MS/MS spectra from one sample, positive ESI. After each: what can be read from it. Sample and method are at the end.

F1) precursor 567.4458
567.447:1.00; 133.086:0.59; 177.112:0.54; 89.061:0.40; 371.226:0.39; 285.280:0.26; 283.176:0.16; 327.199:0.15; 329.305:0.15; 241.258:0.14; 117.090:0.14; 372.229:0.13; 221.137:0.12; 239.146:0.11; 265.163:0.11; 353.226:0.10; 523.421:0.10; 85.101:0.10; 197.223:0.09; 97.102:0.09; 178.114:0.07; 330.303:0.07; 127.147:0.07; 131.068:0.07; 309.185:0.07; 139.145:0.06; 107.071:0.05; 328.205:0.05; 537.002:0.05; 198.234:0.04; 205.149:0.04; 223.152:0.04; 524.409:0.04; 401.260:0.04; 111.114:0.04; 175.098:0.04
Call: C30H63O9+; most likely C30H62O9 as [M+H]+. No structure assigned. Observed at 438 s.
Chance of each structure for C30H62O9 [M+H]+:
  CCCCCCCCCCCCCCOCCOCCOCCOCCOCCOCCOCCOCCO, p=49%
  none of these, p=51%
Peak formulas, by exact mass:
  85.101 = C6H13+
  89.061 = C4H9O2+
  97.102 = C7H13+
  107.071 = C4H11O3+
  117.090 = C6H13O2+
  127.147 = C9H19+
  133.086 = C6H13O3+
  175.098 = C8H15O4+
  177.112 = C8H17O4+
  221.137 = C10H21O5+
  223.152 = C10H23O5+
  239.146 = C17H19O+
  265.163 = C12H25O6+
  283.176 = C12H27O7+
  285.280 = C18H37O2+
  327.199 = C14H31O8+
  329.305 = C20H41O3+
  371.226 = C16H35O9+
  523.421 = C28H59O8+ (loss of C2H4O)
  567.447 = C30H63O9+ (precursor)

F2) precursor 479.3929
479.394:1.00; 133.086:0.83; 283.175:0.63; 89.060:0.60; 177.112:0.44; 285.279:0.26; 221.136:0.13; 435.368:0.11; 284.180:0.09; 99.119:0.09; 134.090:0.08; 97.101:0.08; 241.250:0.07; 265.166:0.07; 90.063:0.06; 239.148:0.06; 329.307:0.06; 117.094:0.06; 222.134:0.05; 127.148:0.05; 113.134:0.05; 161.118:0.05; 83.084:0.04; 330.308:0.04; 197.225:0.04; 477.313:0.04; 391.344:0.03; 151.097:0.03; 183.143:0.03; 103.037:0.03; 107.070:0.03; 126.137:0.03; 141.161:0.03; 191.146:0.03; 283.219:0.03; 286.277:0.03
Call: C26H55O7+; most likely C26H54O7 as [M+H]+. No structure assigned. Class: Organooxygen compounds. Observed at 440 s.
Chance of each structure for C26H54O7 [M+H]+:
  3,6,9,12,15,18-Hexaoxadotriacontan-1-ol, CCCCCCCCCCCCCCOCCOCCOCCOCCOCCOCCO, p=47%
  none of these, p=53%
Peak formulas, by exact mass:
  83.084 = C6H11+
  97.101 = C7H13+
  113.134 = C8H17+
  127.148 = C9H19+
  151.097 = C6H15O4+
  161.118 = C8H17O3+
  197.225 = C14H29+
  239.148 = C10H23O6+
  241.250 = C16H33O+
  265.166 = C12H25O6+
  283.175 = C12H27O7+
  285.279 = C18H37O2+
  329.307 = C20H41O3+
  391.344 = C22H47O5+ (loss of C4H8O2)
  435.368 = C24H51O6+ (loss of C2H4O)
  479.394 = C26H55O7+ (precursor)

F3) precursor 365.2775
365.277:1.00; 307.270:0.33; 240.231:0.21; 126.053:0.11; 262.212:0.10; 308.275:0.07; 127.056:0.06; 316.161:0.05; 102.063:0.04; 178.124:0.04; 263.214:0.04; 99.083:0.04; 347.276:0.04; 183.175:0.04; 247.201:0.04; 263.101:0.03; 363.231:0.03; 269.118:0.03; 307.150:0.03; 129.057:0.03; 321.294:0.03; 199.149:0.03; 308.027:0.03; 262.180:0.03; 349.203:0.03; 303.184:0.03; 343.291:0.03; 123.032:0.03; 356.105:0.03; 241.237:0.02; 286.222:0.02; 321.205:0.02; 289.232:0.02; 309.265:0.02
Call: [M+Na]+ of C19H38N2O3: Lauramidopropyl betaine, CCCCCCCCCCCC(=O)NCCC[N+](C)(C)CC(=O)[O-], or an isomer much like it. Observed at 278 s.
Chance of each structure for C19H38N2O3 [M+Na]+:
  Lauramidopropyl betaine, CCCCCCCCCCCC(=O)NCCC[N+](C)(C)CC(=O)[O-], p=100%
  none of these, p=0%
Peak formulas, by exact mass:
  127.056 = C10H7+
  178.124 = C11H16NO+
  183.175 = C12H23O+
  199.149 = C15H19+
  240.231 = C15H30NO+
  262.180 = C14H25NNaO2+
  262.212 = C15H29NNaO+
  307.270 = C17H36N2NaO+ (loss of C2H2O2)
  365.277 = C19H38N2NaO3+ (precursor)

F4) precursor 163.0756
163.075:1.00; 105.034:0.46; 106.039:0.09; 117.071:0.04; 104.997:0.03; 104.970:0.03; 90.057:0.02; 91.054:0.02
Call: The ion is C10H11O2+. May be an in-source fragment. Observed at 364 s.
Peak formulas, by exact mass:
  91.054 = C7H7+ (loss of C3H4O2)
  105.034 = C7H5O+ (loss of C3H6O)
  117.071 = C9H9+ (loss of CH2O2)
  163.075 = C10H11O2+ (precursor)

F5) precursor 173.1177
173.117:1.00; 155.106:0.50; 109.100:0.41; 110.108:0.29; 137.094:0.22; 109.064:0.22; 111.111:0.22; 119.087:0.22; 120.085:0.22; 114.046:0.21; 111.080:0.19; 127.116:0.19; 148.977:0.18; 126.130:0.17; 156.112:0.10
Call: C9H17O3+; most likely C9H16O3 as [M+H]+. No structure assigned. Observed at 284 s.
Chance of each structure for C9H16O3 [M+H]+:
  2-(3-hydroxy-2-methylpropyl)oxolane-2-carbaldehyde, CC(CO)CC1(C=O)CCCO1, p=7%
  3a-ethyl-2,3,4,5,6,7a-hexahydrofuro[2,3-b]pyran-2-ol, CCC12CCCOC1OC(O)C2, p=5%
  CC(O)C1OC2(C)CCCC1O2, p=3%
  none of these, p=85%
Peak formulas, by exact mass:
  109.064 = C7H9O+ (loss of C2H8O2)
  109.100 = C8H13+ (loss of CH2O2 + H2O)
  111.080 = C7H11O+ (loss of C2H6O2)
  119.087 = C9H11+ (loss of 3 H2O)
  137.094 = C9H13O+ (loss of 2 H2O)
  155.106 = C9H15O2+ (loss of H2O)
  173.117 = C9H17O3+ (precursor)

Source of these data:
Organism: Homo sapiens
MS platform: maXis
Preparation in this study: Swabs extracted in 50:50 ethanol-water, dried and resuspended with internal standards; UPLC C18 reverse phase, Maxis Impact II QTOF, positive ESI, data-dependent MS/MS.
Run details: clinical group: healthy; time: Week 9; material: skin swab, lower back; method: reverse phase C18, positive ESI, Maxis Impact II
Study: Lululemon clothes study
